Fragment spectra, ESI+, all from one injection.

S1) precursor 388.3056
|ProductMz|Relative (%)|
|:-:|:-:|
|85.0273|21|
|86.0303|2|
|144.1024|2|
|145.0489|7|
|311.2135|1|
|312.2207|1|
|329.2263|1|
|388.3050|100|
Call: Lipid: CAR 14:0;O (C21H41NO5, [M+H]+). RT 7.2 min.
Fragment ions: 85.0273: C4H5O2+ | 145.0489: C6H9O4+ | 388.3050: C21H42NO5+ precursor

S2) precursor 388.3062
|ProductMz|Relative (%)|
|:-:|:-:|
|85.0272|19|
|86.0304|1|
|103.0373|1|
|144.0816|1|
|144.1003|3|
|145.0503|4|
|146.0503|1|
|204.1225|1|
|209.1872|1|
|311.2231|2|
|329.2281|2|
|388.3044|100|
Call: CAR 14:0;O, C21H41NO5, [M+H]+; acylcarnitine by its class-specific fragments. RT 7.1 min.
Fragment ions: 85.0272: C4H5O2+ | 144.1003: C7H14NO2+ | 388.3044: C21H42NO5+ precursor

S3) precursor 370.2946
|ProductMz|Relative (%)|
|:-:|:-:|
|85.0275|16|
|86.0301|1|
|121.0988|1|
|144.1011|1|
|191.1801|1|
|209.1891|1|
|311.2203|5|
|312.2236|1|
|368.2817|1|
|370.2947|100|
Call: CAR 14:1, C21H39NO4, [M+H]+; acylcarnitine by its class-specific fragments. RT 7.5 min.
Fragment ions: 85.0275: C4H5O2+ | 144.1011: C7H14NO2+ | 209.1891: C14H25O+ | 311.2203: C18H31O4+ | 370.2947: C21H40NO4+ precursor

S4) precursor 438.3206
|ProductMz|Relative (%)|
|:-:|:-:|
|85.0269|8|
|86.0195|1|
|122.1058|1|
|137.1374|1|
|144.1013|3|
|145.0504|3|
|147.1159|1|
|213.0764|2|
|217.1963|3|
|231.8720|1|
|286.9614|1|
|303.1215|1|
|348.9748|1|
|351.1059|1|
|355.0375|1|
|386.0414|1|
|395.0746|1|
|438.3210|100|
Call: Fragments are those of a acylcarnitine. Mass fits CAR 18:3;O, C25H43NO5, as [M+H]+. The places of the oxygens and of any double bond are not determined. RT 7.5 min.
Fragment ions: 144.1013: C7H14NO2+ | 147.1159: C11H15+ | 438.3210: C25H44NO5+ precursor

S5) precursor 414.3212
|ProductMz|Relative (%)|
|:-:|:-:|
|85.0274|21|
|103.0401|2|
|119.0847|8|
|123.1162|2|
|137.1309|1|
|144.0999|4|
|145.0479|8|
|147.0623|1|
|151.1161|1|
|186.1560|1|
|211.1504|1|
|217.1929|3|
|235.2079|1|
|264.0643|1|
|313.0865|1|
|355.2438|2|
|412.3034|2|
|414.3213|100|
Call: Level 3: CAR 16:1;O | C23H43NO5 | [M+H]+. RT 7.4 min.
Fragment ions: 85.0274: C4H5O2+ | 103.0401: C7H5N+• | 119.0847: C9H11+ | 123.1162: C9H15+ | 137.1309: C10H17+ | 145.0479: C6H9O4+ | 217.1929: C16H25+ | 355.2438: C20H35O5+ | 414.3213: C23H44NO5+ precursor

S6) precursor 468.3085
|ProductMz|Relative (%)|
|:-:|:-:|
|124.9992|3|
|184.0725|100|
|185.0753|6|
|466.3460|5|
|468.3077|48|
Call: Ion formula C22H47NO7P+; adduct and structure open. Class: Glycerophospholipids. RT 7.5 min.
Fragment ions: 184.0725: C5H15NO4P+ | 468.3077: C22H47NO7P+ precursor

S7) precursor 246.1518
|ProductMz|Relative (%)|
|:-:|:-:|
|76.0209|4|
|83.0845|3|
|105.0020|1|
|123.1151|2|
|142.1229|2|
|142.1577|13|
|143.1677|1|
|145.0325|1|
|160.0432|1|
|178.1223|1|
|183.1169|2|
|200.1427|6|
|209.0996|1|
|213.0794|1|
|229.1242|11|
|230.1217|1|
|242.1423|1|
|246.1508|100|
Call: Ion formula C12H24NO2S+; adduct and structure open. RT 6.1 min.
Fragment ions: 76.0209: C2H6NS+ | 83.0845: C6H11+ | 142.1229: C8H16NO+ | 142.1577: C9H20N+ | 178.1223: C11H16NO+ | 229.1242: C12H21O2S+ | 246.1508: C12H24NO2S+ precursor

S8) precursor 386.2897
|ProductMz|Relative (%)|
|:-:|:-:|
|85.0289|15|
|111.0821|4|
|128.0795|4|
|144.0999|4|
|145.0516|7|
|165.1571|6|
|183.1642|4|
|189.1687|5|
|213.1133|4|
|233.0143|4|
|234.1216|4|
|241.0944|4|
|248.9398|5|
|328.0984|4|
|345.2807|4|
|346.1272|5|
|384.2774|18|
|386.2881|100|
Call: [M+H]+ of CAR 14:1;O, C21H39NO5 (rule-based lipid annotation). Only the carbons, unsaturation and extra oxygens of the chain are known. RT 6.8 min.
Fragment ions: 85.0289: C4H5O2+ | 145.0516: C9H7NO+• | 386.2881: C21H40NO5+ precursor

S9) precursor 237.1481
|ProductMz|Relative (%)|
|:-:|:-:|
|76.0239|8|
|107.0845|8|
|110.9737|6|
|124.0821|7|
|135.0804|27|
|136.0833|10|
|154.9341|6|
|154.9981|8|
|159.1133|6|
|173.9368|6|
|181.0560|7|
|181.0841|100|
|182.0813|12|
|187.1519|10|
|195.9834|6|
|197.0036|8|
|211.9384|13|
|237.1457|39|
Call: Ion formula C14H21O3+; adduct and structure open. RT 6.4 min.
Fragment ions: 107.0845: C8H11+ | 135.0804: C9H11O+ | 181.0841: C10H13O3+ | 237.1457: C14H21O3+ precursor

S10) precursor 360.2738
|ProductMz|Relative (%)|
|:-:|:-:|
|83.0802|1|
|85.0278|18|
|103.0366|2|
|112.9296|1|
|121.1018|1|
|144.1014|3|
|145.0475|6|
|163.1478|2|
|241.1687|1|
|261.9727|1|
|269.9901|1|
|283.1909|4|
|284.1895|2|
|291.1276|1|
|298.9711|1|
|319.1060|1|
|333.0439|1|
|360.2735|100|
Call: CAR 12:0;O, C19H37NO5, [M+H]+; acylcarnitine by its class-specific fragments. RT 6.4 min.
Fragment ions: 85.0278: C4H5O2+ | 144.1014: C7H14NO2+ | 163.1478: C12H19+ | 360.2735: C19H38NO5+ precursor

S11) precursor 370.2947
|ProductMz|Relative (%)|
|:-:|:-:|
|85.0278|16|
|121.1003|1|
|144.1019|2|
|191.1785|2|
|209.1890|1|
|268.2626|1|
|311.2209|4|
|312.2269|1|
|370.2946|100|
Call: acylcarnitine; CAR 14:1; C21H39NO4; [M+H]+. RT 7.6 min.
Fragment ions: 85.0278: C4H5O2+ | 121.1003: C9H13+ | 144.1019: C7H14NO2+ | 191.1785: C14H23+ | 209.1890: C14H25O+ | 268.2626: C17H34NO+ | 311.2209: C18H31O4+ | 370.2946: C21H40NO4+ precursor

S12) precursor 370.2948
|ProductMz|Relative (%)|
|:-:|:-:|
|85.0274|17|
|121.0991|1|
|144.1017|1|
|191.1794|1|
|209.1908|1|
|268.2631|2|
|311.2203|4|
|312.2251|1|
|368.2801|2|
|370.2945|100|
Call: CAR 14:1, C21H39NO4, [M+H]+; acylcarnitine by its class-specific fragments. RT 7.5 min.
Fragment ions: 85.0274: C4H5O2+ | 144.1017: C7H14NO2+ | 191.1794: C14H23+ | 268.2631: C17H34NO+ | 311.2203: C18H31O4+ | 370.2945: C21H40NO4+ precursor

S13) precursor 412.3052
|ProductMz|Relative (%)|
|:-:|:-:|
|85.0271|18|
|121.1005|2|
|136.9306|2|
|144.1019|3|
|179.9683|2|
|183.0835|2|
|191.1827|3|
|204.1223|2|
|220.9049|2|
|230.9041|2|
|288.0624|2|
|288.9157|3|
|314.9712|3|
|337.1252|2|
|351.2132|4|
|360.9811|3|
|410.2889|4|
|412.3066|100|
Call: Level 3: CAR 16:2;O | C23H41NO5 | [M+H]+. RT 7.1 min.
Fragment ions: 85.0271: C4H5O2+ | 121.1005: C9H13+ | 144.1019: C7H14NO2+ | 204.1223: C9H18NO4+ | 412.3066: C23H42NO5+ precursor

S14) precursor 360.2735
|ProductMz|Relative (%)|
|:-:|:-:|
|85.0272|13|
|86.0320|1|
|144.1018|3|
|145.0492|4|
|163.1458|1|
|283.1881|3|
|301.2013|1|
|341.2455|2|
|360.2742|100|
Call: Fragments are those of a acylcarnitine. Mass fits CAR 12:0;O, C19H37NO5, as [M+H]+. RT 6.3 min.
Fragment ions: 85.0272: C4H5O2+ | 144.1018: C7H14NO2+ | 145.0492: C6H9O4+ | 283.1881: C16H27O4+ | 360.2742: C19H38NO5+ precursor

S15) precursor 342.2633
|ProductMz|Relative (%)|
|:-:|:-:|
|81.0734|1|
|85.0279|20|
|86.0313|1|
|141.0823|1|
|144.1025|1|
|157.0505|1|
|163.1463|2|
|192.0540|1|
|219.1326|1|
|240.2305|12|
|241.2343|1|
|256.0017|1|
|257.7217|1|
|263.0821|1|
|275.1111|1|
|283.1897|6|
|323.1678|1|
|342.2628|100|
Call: acylcarnitine; CAR 12:1; C19H35NO4; [M+H]+. RT 6.7 min.
Fragment ions: 85.0279: C4H5O2+ | 163.1463: C12H19+ | 240.2305: C15H30NO+ | 283.1897: C16H27O4+ | 342.2628: C19H36NO4+ precursor

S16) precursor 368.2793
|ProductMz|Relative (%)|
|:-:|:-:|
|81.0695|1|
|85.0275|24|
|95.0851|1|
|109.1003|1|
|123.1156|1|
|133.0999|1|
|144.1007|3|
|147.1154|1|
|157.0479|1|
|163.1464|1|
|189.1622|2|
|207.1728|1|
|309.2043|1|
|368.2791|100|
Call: Level 3: CAR 14:2 | C21H37NO4 | [M+H]+. RT 7.1 min.
Fragment ions: 81.0695: C6H9+ | 85.0275: C4H5O2+ | 95.0851: C7H11+ | 123.1156: C9H15+ | 133.0999: C10H13+ | 144.1007: C7H14NO2+ | 157.0479: C7H9O4+ | 189.1622: C14H21+ | 207.1728: C14H23O+ | 309.2043: C18H29O4+ | 368.2791: C21H38NO4+ precursor

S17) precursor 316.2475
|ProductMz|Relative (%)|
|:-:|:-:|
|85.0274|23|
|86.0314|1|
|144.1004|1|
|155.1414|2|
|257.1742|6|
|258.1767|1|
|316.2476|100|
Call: Fragments are those of a acylcarnitine. Mass fits CAR 10:0, C17H33NO4, as [M+H]+. RT 6.4 min.
Fragment ions: 85.0274: C4H5O2+ | 144.1004: C7H14NO2+ | 155.1414: C10H19O+ | 257.1742: C14H25O4+ | 316.2476: C17H34NO4+ precursor

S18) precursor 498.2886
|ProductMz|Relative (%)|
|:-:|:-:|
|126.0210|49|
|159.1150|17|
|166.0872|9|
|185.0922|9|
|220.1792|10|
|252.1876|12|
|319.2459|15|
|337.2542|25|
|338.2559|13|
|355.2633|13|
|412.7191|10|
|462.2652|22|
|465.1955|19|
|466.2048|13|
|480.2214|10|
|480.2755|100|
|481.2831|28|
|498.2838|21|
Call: Ion formula C26H44NO6S+; adduct and structure open. Class: Steroids and steroid derivatives. RT 6.1 min.
Fragment ions: 126.0210: C2H8NO3S+ | 319.2459: C17H35O5+ | 337.2542: C21H37OS+ | 462.2652: C26H40NO4S+ | 480.2755: C26H42NO5S+ | 481.2831: C26H43NO5S+• | 498.2838: C26H44NO6S+ precursor

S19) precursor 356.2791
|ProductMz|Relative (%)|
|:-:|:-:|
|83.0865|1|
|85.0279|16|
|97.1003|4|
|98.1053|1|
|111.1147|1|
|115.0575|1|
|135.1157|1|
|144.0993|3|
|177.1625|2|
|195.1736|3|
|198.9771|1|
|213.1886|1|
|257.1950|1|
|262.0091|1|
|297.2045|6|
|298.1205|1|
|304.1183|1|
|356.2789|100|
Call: Ion formula C20H38NO4+; adduct and structure open. Class: Fatty Acyls. RT 7.2 min.
Fragment ions: 85.0279: C4H5O2+ | 97.1003: C7H13+ | 135.1157: C10H15+ | 177.1625: C13H21+ | 195.1736: C13H23O+ | 297.2045: C17H29O4+ | 356.2789: C20H38NO4+ precursor

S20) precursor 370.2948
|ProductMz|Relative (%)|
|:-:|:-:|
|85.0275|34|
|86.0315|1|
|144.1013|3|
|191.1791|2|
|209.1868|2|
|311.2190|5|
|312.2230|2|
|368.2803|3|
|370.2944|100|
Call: acylcarnitine; CAR 14:1; C21H39NO4; [M+H]+. RT 7.5 min.
Fragment ions: 85.0275: C4H5O2+ | 144.1013: C7H14NO2+ | 191.1791: C14H23+ | 311.2190: C18H31O4+ | 370.2944: C21H40NO4+ precursor

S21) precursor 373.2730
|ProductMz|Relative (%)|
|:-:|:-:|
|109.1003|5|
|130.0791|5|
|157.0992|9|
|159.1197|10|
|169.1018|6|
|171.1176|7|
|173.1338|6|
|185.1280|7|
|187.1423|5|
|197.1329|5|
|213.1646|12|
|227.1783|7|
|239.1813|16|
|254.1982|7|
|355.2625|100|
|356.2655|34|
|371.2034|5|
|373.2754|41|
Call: Ion formula C24H37O3+; adduct and structure open. Class: Steroids and steroid derivatives. RT 6.8 min.
Fragment ions: 109.1003: C8H13+ | 227.1783: C17H23+ | 355.2625: C24H35O2+ | 373.2754: C24H37O3+ precursor

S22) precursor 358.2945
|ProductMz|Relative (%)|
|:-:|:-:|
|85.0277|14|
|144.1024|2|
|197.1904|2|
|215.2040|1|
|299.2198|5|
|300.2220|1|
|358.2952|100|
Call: Level 3: CAR 13:0 | C20H39NO4 | [M+H]+. Branching and the place of the chain on the backbone are not determined. RT 7.5 min.
Fragment ions: 85.0277: C4H5O2+ | 299.2198: C17H31O4+ | 358.2952: C20H40NO4+ precursor

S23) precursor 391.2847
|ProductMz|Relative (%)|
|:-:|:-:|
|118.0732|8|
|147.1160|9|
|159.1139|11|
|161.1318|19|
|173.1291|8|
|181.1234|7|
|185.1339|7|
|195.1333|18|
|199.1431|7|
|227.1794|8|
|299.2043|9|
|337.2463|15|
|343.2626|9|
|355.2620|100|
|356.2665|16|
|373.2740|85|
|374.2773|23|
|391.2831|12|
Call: Ion formula C24H39O4+; adduct and structure open. Class: Steroids and steroid derivatives. RT 6.3 min.
Fragment ions: 147.1160: C11H15+ | 161.1318: C12H17+ | 227.1794: C17H23+ | 343.2626: C23H35O2+ | 355.2620: C24H35O2+ | 373.2740: C24H37O3+ | 391.2831: C24H39O4+ precursor
Structure candidates, most likely first: 7alpha-hydroxy-3-oxo-5beta-cholan-24-oate, CC(CCC(=O)O)C1CCC2C3C(O)CC4CC(=O)CCC4(C)C3CCC12C as [M+H]+ (0.07) | 3a,7k-chenodeoxy-cholic-acid, CC(CCC(=O)O)C1CCC2C3C(=O)CC4CC(O)CCC4(C)C3CCC12C as [M+H]+ (0.05) | 3beta-Hydroxy-11-oxo-5beta-cholan-24-oic Acid, CC(CCC(=O)O)C1CCC2C3CCC4CC(O)CCC4(C)C3C(=O)CC12C as [M+H]+ (0.03) | Muricholic acid, CC(CCC(=O)O)C1CCC2C3C(O)C(O)C4CC(O)CCC4(C)C3CCC12C as [M+H-H2O]+ (0.03) | something else (0.82)

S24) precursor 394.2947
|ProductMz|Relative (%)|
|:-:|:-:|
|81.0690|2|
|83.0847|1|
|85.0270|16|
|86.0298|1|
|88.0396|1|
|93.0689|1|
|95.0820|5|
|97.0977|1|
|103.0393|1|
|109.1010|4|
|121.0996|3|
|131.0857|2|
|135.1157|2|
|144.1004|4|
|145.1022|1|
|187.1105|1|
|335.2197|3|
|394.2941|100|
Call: Lipid: CAR 16:3 (C23H39NO4, [M+H]+). RT 7.4 min.
Fragment ions: 81.0690: C6H9+ | 83.0847: C6H11+ | 88.0396: C3H6NO2+ | 93.0689: C7H9+ | 103.0393: C4H7O3+ | 109.1010: C8H13+ | 121.0996: C9H13+ | 131.0857: C10H11+ | 135.1157: C10H15+ | 144.1004: C7H14NO2+ | 187.1105: C13H15O+ | 335.2197: C20H31O4+ | 394.2941: C23H40NO4+ precursor

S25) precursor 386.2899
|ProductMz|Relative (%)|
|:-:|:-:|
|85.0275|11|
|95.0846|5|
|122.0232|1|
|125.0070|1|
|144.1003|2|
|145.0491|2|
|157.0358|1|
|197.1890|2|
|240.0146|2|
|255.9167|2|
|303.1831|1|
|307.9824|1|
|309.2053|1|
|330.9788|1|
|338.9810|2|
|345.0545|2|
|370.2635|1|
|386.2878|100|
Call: Level 3: CAR 14:1;O | C21H39NO5 | [M+H]+. RT 6.9 min.
Fragment ions: 85.0275: C4H5O2+ | 95.0846: C7H11+ | 122.0232: C6H4NO2+ | 144.1003: C7H14NO2+ | 145.0491: C6H9O4+ | 157.0358: C6H7NO4+• | 197.1890: C13H25O+ | 309.2053: C18H29O4+ | 386.2878: C21H40NO5+ precursor

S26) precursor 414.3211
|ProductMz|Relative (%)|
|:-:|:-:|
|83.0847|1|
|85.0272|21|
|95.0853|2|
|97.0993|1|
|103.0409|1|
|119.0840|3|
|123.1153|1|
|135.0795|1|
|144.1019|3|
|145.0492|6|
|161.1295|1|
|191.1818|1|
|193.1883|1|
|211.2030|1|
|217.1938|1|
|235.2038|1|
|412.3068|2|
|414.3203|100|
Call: Fragments are those of a acylcarnitine. Mass fits CAR 16:1;O, C23H43NO5, as [M+H]+. RT 7.5 min.
Fragment ions: 83.0847: C6H11+ | 85.0272: C4H5O2+ | 95.0853: C7H11+ | 119.0840: C9H11+ | 123.1153: C9H15+ | 135.0795: C9H11O+ | 144.1019: C7H14NO2+ | 145.0492: C6H9O4+ | 217.1938: C16H25+ | 235.2038: C16H27O+ | 414.3203: C23H44NO5+ precursor

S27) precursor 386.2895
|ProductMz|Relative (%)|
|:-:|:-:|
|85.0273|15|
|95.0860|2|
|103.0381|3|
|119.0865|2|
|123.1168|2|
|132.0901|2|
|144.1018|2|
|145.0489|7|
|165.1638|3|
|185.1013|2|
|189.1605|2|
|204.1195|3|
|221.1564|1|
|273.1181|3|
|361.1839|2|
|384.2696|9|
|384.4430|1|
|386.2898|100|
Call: CAR 14:1;O, C21H39NO5, [M+H]+; acylcarnitine by its class-specific fragments. RT 6.7 min.
Fragment ions: 85.0273: C4H5O2+ | 95.0860: C7H11+ | 103.0381: C4H7O3+ | 123.1168: C9H15+ | 144.1018: C7H14NO2+ | 145.0489: C6H9O4+ | 165.1638: C12H21+ | 386.2898: C21H40NO5+ precursor

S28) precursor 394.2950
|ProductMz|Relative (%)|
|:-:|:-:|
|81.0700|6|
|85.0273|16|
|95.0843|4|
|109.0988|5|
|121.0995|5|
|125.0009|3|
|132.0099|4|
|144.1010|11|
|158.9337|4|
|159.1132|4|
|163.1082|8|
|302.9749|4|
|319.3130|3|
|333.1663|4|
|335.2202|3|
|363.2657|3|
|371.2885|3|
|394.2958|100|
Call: [M+H]+ of CAR 16:3, C23H39NO4 (rule-based lipid annotation). Double-bond position and branching are not determined. RT 7.4 min.
Fragment ions: 81.0700: C6H9+ | 85.0273: C4H5O2+ | 95.0843: C7H11+ | 144.1010: C7H14NO2+ | 335.2202: C20H31O4+ | 394.2958: C23H40NO4+ precursor

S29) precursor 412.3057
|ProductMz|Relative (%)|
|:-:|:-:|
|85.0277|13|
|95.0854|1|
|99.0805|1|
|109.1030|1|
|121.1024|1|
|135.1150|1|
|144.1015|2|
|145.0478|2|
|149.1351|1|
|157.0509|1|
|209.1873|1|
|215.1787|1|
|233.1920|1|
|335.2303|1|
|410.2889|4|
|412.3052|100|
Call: Lipid: CAR 16:2;O (C23H41NO5, [M+H]+). RT 7.1 min.
Fragment ions: 85.0277: C4H5O2+ | 95.0854: C7H11+ | 99.0805: C6H11O+ | 144.1015: C7H14NO2+ | 145.0478: C6H9O4+ | 215.1787: C16H23+ | 412.3052: C23H42NO5+ precursor

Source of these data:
Source: Mus musculus
MS platform: maXis
Data set: CalTech murine model autism study
